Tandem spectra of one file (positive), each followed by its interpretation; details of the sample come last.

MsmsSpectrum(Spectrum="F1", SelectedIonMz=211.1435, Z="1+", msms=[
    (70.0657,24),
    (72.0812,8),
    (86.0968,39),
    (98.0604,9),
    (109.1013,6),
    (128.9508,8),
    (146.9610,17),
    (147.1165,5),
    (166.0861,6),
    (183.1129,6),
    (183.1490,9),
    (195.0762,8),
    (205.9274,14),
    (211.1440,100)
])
The ion is C11H19N2O2+. Likely class: Carboxylic acids and derivatives. Confidence 0.97. Observed at 36 s. Collision energy 30.
Annotated peaks: 70.0657 C4H8N+; 72.0812 C4H10N+; 86.0968 C5H12N+; 98.0604 C5H8NO+; 109.1013 C8H13+; 166.0861 C9H12NO2+ (C2H7N lost); 183.1129 C9H15N2O2+ (C2H4 lost); 183.1490 C10H19N2O+ (CO lost); 211.1440 C11H19N2O2+ precursor

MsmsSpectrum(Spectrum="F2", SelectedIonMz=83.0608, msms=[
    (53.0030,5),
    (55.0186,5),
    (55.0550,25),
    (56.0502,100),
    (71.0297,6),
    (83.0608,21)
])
Unassigned. Observed at 46 s. Collision energy 30.

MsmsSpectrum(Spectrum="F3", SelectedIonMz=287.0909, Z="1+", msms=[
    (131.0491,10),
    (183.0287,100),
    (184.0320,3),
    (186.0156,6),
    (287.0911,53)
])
Likely formula C16H14O5 ([M+H]+, ion C16H15O5+). Confidence 0.99. Observed at 38 s. Collision energy 30.
Annotated peaks: 131.0491 C9H7O+; 183.0287 C8H7O5+; 287.0911 C16H15O5+ precursor

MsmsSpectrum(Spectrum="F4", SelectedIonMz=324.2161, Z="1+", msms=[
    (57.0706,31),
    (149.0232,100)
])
Likely formula C18H26O4 ([M+NH4]+, ion C18H30NO4+). Likely class: Benzene and substituted derivatives. Confidence 0.96. Observed at 35 s. Collision energy 30.
Annotated peaks: 57.0706 C4H9+; 149.0232 C8H5O3+

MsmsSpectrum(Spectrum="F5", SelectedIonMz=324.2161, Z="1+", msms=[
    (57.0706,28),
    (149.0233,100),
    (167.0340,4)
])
Likely formula C18H26O4 ([M+NH4]+, ion C18H30NO4+). Likely class: Benzene and substituted derivatives. Confidence 0.96. Observed at 58 s. Collision energy 30.
Annotated peaks: 57.0706 C4H9+; 149.0233 C8H5O3+

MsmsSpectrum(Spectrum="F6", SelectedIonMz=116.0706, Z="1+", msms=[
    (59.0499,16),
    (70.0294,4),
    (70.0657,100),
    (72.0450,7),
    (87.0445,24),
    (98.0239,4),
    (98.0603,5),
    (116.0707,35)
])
The ion is C5H10NO2+. Likely class: Carboxylic acids and derivatives. Confidence 1.00. Observed at 39 s. Collision energy 30.
Annotated peaks: 59.0499 C3H7O+ (C2H3NO lost); 70.0657 C4H8N+ (CH2O2 lost); 72.0450 C3H6NO+ (C2H4O lost); 87.0445 C4H7O2+ (CH3N lost); 98.0603 C5H8NO+ (H2O lost); 116.0707 C5H10NO2+ precursor

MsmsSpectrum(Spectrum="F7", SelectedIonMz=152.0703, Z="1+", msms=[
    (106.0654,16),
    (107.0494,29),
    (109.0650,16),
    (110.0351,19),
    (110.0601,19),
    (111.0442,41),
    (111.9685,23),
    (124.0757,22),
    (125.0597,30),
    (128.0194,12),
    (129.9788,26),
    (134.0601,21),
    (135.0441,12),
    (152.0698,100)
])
The ion is C8H10NO2+. Confidence 0.99. Observed at 38 s. Collision energy 30.
Annotated peaks: 106.0654 C7H8N+ (CH2O2 lost); 107.0494 C7H7O+ (CH3NO lost); 109.0650 C7H9O+ (HNCO lost); 110.0601 C6H8NO+ (C2H2O lost); 111.0442 C6H7O2+ (C2H3N lost); 124.0757 C7H10NO+ (CO lost); 125.0597 C7H9O2+ (HCN lost); 134.0601 C8H8NO+ (H2O lost); 135.0441 C8H7O2+ (NH3 lost); 152.0698 C8H10NO2+ precursor

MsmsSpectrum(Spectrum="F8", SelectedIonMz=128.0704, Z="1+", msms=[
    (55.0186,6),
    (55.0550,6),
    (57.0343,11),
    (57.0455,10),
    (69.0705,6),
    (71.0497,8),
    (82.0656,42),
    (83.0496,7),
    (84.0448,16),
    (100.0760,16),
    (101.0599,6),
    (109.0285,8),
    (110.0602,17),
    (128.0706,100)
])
The ion is C6H10NO2+. Confidence 1.00. Observed at 37 s. Collision energy 30.
Annotated peaks: 55.0186 C3H3O+ (C3H7NO lost); 55.0550 C4H7+ (C2H3NO2 lost); 57.0343 C3H5O+ (C3H5NO lost); 69.0705 C5H9+ (CHNO2 lost); 71.0497 C4H7O+ (C2H3NO lost); 82.0656 C5H8N+ (CH2O2 lost); 83.0496 C5H7O+ (CH3NO lost); 84.0448 C4H6NO+ (C2H4O lost); 100.0760 C5H10NO+ (CO lost); 101.0599 C5H9O2+ (HCN lost); 110.0602 C6H8NO+ (H2O lost); 128.0706 C6H10NO2+ precursor

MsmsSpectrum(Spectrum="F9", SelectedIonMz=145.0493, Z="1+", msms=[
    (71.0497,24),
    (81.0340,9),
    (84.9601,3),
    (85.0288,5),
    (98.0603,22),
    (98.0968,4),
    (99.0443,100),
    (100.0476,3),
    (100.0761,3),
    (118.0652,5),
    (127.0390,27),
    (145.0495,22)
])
The ion is C6H9O4+. Confidence 1.00. Observed at 55 s. Collision energy 30.
Annotated peaks: 71.0497 C4H7O+ (C2H2O3 lost); 81.0340 C5H5O+ (CH2O2 + H2O lost); 85.0288 C4H5O2+ (C2H4O2 lost); 99.0443 C5H7O2+ (CH2O2 lost); 127.0390 C6H7O3+ (H2O lost); 145.0495 C6H9O4+ precursor

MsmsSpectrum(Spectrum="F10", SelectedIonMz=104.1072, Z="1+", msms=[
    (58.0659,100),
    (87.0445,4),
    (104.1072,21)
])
The ion is C5H14NO+. Likely class: Organonitrogen compounds. Confidence 1.00. Observed at 45 s. Collision energy 30.
Annotated peaks: 58.0659 C3H8N+ (C2H6O lost); 104.1072 C5H14NO+ precursor

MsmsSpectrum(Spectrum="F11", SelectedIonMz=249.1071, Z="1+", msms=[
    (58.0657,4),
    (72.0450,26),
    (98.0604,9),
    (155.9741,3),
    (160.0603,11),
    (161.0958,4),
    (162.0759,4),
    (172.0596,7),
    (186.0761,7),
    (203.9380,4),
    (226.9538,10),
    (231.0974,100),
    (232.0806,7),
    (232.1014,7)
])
Likely formula C9H16N2O6 ([M+H]+, ion C9H17N2O6+). Confidence 0.84. Observed at 37 s. Collision energy 30.
Annotated peaks: 72.0450 C3H6NO+; 98.0604 C5H8NO+; 160.0603 C6H10NO4+ (C3H7NO2 lost); 162.0759 C6H12NO4+ (C3H5NO2 lost); 186.0761 C8H12NO4+ (CH5NO2 lost); 231.0974 C9H15N2O5+ (H2O lost)

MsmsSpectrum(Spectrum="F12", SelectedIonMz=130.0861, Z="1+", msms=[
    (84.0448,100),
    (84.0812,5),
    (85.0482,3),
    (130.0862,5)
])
The ion is C6H12NO2+. Confidence 1.00. Observed at 40 s. Collision energy 30.
Annotated peaks: 84.0448 C4H6NO+ (C2H6O lost); 84.0812 C5H10N+ (CH2O2 lost); 130.0862 C6H12NO2+ precursor

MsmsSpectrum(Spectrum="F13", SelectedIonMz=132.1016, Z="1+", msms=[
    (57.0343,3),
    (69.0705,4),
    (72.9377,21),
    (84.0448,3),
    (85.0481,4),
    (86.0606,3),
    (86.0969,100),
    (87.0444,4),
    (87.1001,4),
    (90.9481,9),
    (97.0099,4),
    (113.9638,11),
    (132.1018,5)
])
Likely formula C6H13NO2 ([M+H]+, ion C6H14NO2+). Likely class: Carboxylic acids and derivatives. Confidence 0.97. Observed at 38 s. Collision energy 30.
Possible structures for C6H13NO2 [M+H]+ (probability): Leucine, CC(C)CC(N)C(=O)O: 0.26; Isoleucine, CCC(C)C(N)C(=O)O: 0.14; something else: 0.60
Annotated peaks: 86.0969 C5H12N+ (CH2O2 lost); 132.1018 C6H14NO2+ precursor

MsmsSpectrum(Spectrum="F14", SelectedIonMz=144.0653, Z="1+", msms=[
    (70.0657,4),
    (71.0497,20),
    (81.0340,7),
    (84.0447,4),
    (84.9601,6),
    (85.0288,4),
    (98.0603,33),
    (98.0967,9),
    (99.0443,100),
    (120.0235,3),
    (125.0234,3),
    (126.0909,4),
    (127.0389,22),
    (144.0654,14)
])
The ion is C6H10NO3+. Confidence 1.00. Observed at 39 s. Collision energy 30.
Annotated peaks: 71.0497 C4H7O+ (C2H3NO2 lost); 81.0340 C5H5O+ (CH5NO2 lost); 99.0443 C5H7O2+ (CH3NO lost); 127.0389 C6H7O3+ (NH3 lost); 144.0654 C6H10NO3+ precursor

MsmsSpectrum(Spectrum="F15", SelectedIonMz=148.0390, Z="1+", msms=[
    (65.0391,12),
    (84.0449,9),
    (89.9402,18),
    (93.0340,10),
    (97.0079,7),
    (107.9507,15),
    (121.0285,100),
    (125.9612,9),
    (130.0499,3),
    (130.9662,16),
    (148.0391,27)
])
The ion is C8H6NO2+. Confidence 0.98. Observed at 47 s. Collision energy 30.
Annotated peaks: 65.0391 C5H5+ (C3HNO2 lost); 93.0340 C6H5O+ (C2HNO lost); 121.0285 C7H5O2+ (HCN lost); 148.0391 C8H6NO2+ precursor

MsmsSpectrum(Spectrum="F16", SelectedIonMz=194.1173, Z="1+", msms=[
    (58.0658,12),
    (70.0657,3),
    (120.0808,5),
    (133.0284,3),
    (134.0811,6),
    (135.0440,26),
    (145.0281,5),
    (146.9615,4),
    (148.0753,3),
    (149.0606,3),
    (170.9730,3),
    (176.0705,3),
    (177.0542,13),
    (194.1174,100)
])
The ion is C11H16NO2+. Confidence 0.97. Observed at 60 s. Collision energy 30.
Possible structures for C11H15NO2 [M+H]+ (probability): 1,3-Benzodioxolylbutanamine, CCC(N)Cc1ccc2c(c1)OCO2: 0.11; something else: 0.89
Annotated peaks: 58.0658 C3H8N+; 70.0657 C4H8N+; 120.0808 C8H10N+ (C3H6O2 lost); 135.0440 C8H7O2+ (C3H9N lost); 148.0753 C9H10NO+ (C2H6O lost); 149.0606 C9H9O2+ (C2H7N lost); 194.1174 C11H16NO2+ precursor

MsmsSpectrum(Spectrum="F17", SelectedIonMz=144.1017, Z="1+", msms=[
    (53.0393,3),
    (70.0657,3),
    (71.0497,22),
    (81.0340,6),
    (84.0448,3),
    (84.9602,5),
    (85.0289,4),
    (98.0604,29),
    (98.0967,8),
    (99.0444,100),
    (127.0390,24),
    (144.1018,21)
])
The ion is C7H14NO2+. Confidence 0.99. Observed at 39 s. Collision energy 30.
Annotated peaks: 71.0497 C4H7O+ (C3H7NO lost); 81.0340 C5H5O+ (C2H9NO lost); 98.0604 C5H8NO+ (C2H6O lost); 98.0967 C6H12N+ (CH2O2 lost); 99.0444 C5H7O2+ (C2H7N lost); 144.1018 C7H14NO2+ precursor

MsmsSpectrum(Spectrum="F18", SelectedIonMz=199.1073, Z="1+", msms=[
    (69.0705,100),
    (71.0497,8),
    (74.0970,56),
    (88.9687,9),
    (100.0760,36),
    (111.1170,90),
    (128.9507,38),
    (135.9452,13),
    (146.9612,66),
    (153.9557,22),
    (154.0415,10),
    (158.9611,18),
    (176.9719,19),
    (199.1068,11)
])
The ion is C9H15N2O3+. Confidence 0.90. Observed at 56 s. Collision energy 30.
Annotated peaks: 69.0705 C5H9+; 71.0497 C4H7O+; 74.0970 C4H12N+; 100.0760 C5H10NO+ (C4H5NO2 lost); 111.1170 C8H15+ (CN2O3 lost); 199.1068 C9H15N2O3+ precursor

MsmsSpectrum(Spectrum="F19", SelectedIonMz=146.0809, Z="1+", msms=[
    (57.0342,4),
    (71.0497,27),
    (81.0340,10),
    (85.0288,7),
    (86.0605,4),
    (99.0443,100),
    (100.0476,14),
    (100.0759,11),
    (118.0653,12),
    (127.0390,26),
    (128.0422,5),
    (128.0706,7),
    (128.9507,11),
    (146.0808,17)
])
The ion is C6H12NO3+. Confidence 0.98. Observed at 41 s. Collision energy 30.
Annotated peaks: 57.0342 C3H5O+ (C3H7NO2 lost); 71.0497 C4H7O+ (C2H5NO2 lost); 81.0340 C5H5O+ (CH7NO2 lost); 85.0288 C4H5O2+ (C2H7NO lost); 86.0605 C4H8NO+ (C2H4O2 lost); 99.0443 C5H7O2+ (CH5NO lost); 100.0759 C5H10NO+ (CH2O2 lost); 128.0706 C6H10NO2+ (H2O lost); 146.0808 C6H12NO3+ precursor

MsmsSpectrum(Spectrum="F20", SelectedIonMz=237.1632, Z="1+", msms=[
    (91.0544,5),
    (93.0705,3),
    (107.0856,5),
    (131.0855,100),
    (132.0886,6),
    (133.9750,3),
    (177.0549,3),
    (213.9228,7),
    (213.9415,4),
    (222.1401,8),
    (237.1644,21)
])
The ion is C18H21+. Confidence 0.94. Observed at 37 s. Collision energy 30.
Annotated peaks: 91.0544 C7H7+; 107.0856 C8H11+; 131.0855 C10H11+; 237.1644 C18H21+ precursor

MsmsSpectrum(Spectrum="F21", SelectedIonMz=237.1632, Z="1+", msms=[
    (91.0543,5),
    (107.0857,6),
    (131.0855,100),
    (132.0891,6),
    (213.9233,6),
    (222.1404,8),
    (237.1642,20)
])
The ion is C18H21+. Confidence 0.99. Observed at 61 s. Collision energy 30.
Annotated peaks: 91.0543 C7H7+; 107.0857 C8H11+; 131.0855 C10H11+; 237.1642 C18H21+ precursor

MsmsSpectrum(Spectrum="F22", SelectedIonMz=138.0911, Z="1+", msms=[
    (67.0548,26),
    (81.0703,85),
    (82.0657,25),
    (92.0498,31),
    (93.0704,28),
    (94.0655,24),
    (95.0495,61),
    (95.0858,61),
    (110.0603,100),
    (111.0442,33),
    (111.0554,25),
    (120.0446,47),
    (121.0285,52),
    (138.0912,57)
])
The ion is C8H12NO+. Confidence 0.93. Observed at 55 s. Collision energy 30.
Possible structures for C8H11NO [M+H]+ (probability): Tyramine, NCCc1ccc(O)cc1: 0.08; 4-Methoxybenzylamine, COc1ccc(CN)cc1: 0.03; something else: 0.89
Annotated peaks: 67.0548 C5H7+ (C3H5NO lost); 81.0703 C6H9+ (C2H3NO lost); 82.0657 C5H8N+ (C3H4O lost); 92.0498 C6H6N+ (C2H6O lost); 93.0704 C7H9+ (CH3NO lost); 94.0655 C6H8N+ (C2H4O lost); 95.0495 C6H7O+ (C2H5N lost); 95.0858 C7H11+ (HNCO lost); 110.0603 C6H8NO+ (C2H4 lost); 138.0912 C8H12NO+ precursor

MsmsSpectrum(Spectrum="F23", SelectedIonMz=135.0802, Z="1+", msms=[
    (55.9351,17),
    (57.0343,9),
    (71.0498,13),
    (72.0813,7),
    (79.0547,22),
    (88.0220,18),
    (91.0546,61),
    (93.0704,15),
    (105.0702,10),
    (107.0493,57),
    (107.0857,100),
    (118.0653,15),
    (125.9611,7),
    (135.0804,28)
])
The ion is C9H11O+. Confidence 1.00. Observed at 50 s. Collision energy 30.
Annotated peaks: 57.0343 C3H5O+ (C6H6 lost); 71.0498 C4H7O+ (C5H4 lost); 79.0547 C6H7+ (C3H4O lost); 91.0546 C7H7+ (C2H4O lost); 93.0704 C7H9+ (C2H2O lost); 105.0702 C8H9+ (CH2O lost); 107.0493 C7H7O+ (C2H4 lost); 107.0857 C8H11+ (CO lost); 135.0804 C9H11O+ precursor

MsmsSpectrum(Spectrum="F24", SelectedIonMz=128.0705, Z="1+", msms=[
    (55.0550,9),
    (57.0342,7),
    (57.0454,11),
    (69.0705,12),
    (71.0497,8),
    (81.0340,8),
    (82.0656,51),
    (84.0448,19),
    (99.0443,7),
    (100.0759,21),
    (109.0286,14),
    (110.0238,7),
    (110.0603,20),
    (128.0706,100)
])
The ion is C6H10NO2+. Confidence 1.00. Observed at 61 s. Collision energy 30.
Annotated peaks: 55.0550 C4H7+ (C2H3NO2 lost); 57.0342 C3H5O+ (C3H5NO lost); 69.0705 C5H9+ (CHNO2 lost); 71.0497 C4H7O+ (C2H3NO lost); 81.0340 C5H5O+ (CH5NO lost); 82.0656 C5H8N+ (CH2O2 lost); 84.0448 C4H6NO+ (C2H4O lost); 99.0443 C5H7O2+ (CH3N lost); 100.0759 C5H10NO+ (CO lost); 110.0603 C6H8NO+ (H2O lost); 128.0706 C6H10NO2+ precursor

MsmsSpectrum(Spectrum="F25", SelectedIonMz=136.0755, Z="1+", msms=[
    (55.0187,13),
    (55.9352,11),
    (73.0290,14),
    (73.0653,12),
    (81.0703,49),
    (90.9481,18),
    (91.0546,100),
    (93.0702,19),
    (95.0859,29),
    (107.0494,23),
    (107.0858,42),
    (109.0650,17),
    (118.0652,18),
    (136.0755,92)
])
The ion is C8H10NO+. Confidence 0.99. Observed at 45 s. Collision energy 30.
Annotated peaks: 55.0187 C3H3O+ (C5H7N lost); 81.0703 C6H9+ (C2HNO lost); 91.0546 C7H7+ (CH3NO lost); 93.0702 C7H9+ (HNCO lost); 107.0494 C7H7O+ (CH3N lost); 109.0650 C7H9O+ (HCN lost); 118.0652 C8H8N+ (H2O lost); 136.0755 C8H10NO+ precursor

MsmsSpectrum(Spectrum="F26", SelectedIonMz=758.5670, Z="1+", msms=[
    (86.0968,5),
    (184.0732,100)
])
[M+H]+ of PC 34:2, C42H80NO8P (rule-based lipid annotation). Observed at 31 s. Collision energy 30.
Annotated peaks: 86.0968 C5H12N+; 184.0732 C5H15NO4P+

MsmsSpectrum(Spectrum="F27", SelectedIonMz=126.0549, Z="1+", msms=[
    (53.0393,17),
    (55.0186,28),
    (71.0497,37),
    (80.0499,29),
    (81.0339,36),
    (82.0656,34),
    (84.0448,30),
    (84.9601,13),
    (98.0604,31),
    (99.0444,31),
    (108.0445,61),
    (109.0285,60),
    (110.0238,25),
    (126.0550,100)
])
The ion is C6H8NO2+. Confidence 0.99. Observed at 40 s. Collision energy 30.
Annotated peaks: 53.0393 C4H5+ (C2H3NO2 lost); 55.0186 C3H3O+ (C3H5NO lost); 71.0497 C4H7O+ (C2HNO lost); 80.0499 C5H6N+ (CH2O2 lost); 81.0339 C5H5O+ (CH3NO lost); 82.0656 C5H8N+ (CO2 lost); 84.0448 C4H6NO+ (C2H2O lost); 98.0604 C5H8NO+ (CO lost); 99.0444 C5H7O2+ (HCN lost); 108.0445 C6H6NO+ (H2O lost); 109.0285 C6H5O2+ (NH3 lost); 110.0238 C5H4NO2+ (CH4 lost); 126.0550 C6H8NO2+ precursor

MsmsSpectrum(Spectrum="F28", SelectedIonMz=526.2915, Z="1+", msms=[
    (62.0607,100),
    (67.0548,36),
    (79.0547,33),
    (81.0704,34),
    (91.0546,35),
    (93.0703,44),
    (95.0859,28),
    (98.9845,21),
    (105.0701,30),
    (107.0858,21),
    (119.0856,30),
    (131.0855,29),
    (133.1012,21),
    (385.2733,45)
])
The ion is C27H45NO7P+. Likely class: Glycerophospholipids. Confidence 1.00. Observed at 31 s. Collision energy 30.
Annotated peaks: 62.0607 C2H8NO+; 67.0548 C5H7+; 79.0547 C6H7+; 81.0704 C6H9+; 91.0546 C7H7+; 93.0703 C7H9+; 95.0859 C7H11+; 98.9845 H4O4P+; 105.0701 C8H9+; 107.0858 C8H11+; 119.0856 C9H11+; 131.0855 C10H11+; 133.1012 C10H13+; 385.2733 C25H37O3+

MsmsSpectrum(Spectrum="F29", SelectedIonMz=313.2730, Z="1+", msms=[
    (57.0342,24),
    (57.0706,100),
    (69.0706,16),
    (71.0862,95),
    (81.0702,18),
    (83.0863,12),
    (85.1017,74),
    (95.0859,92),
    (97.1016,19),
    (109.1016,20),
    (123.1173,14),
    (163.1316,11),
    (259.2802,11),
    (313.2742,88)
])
[M+H-H2O]+ of MG 16:0, C19H38O4. Confidence 0.91. Observed at 61 s. Collision energy 30.
Annotated peaks: 57.0342 C3H5O+; 57.0706 C4H9+; 69.0706 C5H9+; 71.0862 C5H11+; 81.0702 C6H9+; 83.0863 C6H11+; 85.1017 C6H13+; 95.0859 C7H11+; 97.1016 C7H13+; 109.1016 C8H13+; 123.1173 C9H15+; 313.2742 C19H37O3+ precursor

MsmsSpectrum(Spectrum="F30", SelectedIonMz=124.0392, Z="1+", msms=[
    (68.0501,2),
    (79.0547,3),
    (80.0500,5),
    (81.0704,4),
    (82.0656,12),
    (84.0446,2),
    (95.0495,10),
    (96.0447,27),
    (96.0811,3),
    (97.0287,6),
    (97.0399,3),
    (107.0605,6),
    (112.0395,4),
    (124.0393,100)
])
The ion is C6H6NO2+. Confidence 1.00. Observed at 40 s. Collision energy 30.
Possible structures for C6H5NO2 [M+H]+ (probability): nicotinic acid, O=C(O)c1cccnc1: 0.30; something else: 0.70
Annotated peaks: 68.0501 C4H6N+ (C2O2 lost); 80.0500 C5H6N+ (CO2 lost); 96.0447 C5H6NO+ (CO lost); 97.0287 C5H5O2+ (HCN lost); 124.0393 C6H6NO2+ precursor

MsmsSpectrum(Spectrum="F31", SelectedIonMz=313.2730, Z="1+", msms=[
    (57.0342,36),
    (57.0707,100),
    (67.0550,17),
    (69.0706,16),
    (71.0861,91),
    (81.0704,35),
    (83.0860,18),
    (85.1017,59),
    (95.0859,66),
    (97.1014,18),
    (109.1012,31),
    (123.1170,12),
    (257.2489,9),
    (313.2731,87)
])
The ion is C19H37O3+. Likely class: Glycerolipids. Confidence 1.00. Observed at 37 s. Collision energy 30.
Annotated peaks: 57.0342 C3H5O+; 57.0707 C4H9+; 67.0550 C5H7+; 69.0706 C5H9+; 71.0861 C5H11+; 81.0704 C6H9+; 83.0860 C6H11+; 85.1017 C6H13+; 95.0859 C7H11+; 97.1014 C7H13+; 109.1012 C8H13+; 123.1170 C9H15+; 257.2489 C16H33O2+ (C3H4O lost); 313.2731 C19H37O3+ precursor

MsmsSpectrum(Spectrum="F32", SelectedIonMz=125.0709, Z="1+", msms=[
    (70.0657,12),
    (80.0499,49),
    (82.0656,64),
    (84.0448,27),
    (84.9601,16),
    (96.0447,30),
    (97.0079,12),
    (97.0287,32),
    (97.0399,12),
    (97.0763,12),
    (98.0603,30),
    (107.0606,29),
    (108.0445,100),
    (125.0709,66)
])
The ion is C6H9N2O+. Confidence 0.94. Observed at 57 s. Collision energy 30.
Annotated peaks: 70.0657 C4H8N+ (C2HNO lost); 80.0499 C5H6N+ (CH3NO lost); 82.0656 C5H8N+ (HNCO lost); 84.0448 C4H6NO+ (C2H3N lost); 96.0447 C5H6NO+ (CH3N lost); 97.0399 C4H5N2O+ (C2H4 lost); 97.0763 C5H9N2+ (CO lost); 98.0603 C5H8NO+ (HCN lost); 107.0606 C6H7N2+ (H2O lost); 108.0445 C6H6NO+ (NH3 lost); 125.0709 C6H9N2O+ precursor

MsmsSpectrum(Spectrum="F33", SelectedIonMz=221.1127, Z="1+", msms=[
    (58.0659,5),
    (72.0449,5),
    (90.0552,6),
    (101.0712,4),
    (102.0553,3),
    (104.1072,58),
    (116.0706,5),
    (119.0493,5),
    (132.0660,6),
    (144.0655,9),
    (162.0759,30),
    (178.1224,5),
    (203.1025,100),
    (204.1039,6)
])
Likely formula C8H16N2O5 ([M+H]+, ion C8H17N2O5+). Confidence 0.85. Observed at 50 s. Collision energy 30.
Possible structures for C8H16N2O5 [M+H]+ (probability): 5-amino-2-(2,3-dihydroxypropylamino)-5-oxopentanoic acid, NC(=O)CCC(NCC(O)CO)C(=O)O: 0.08; CC(NC(CCC(N)=O)C(=O)O)C(O)O: 0.06; something else: 0.86
Annotated peaks: 58.0659 C3H8N+; 72.0449 C3H6NO+; 90.0552 C3H8NO2+; 104.1072 C5H14NO+; 116.0706 C5H10NO2+; 132.0660 C5H10NO3+ (C3H7NO2 lost); 144.0655 C6H10NO3+ (C2H7NO2 lost); 162.0759 C6H12NO4+ (C2H5NO lost); 203.1025 C8H15N2O4+ (H2O lost)

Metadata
Species: Mus musculus
Instrument: Thermo Q Exactive Orbitrap
Sample metadata: method: positive mode; time: day 21 after surgery; treatment: sham surgery; strain: C57BL/6; material: kidney
Project: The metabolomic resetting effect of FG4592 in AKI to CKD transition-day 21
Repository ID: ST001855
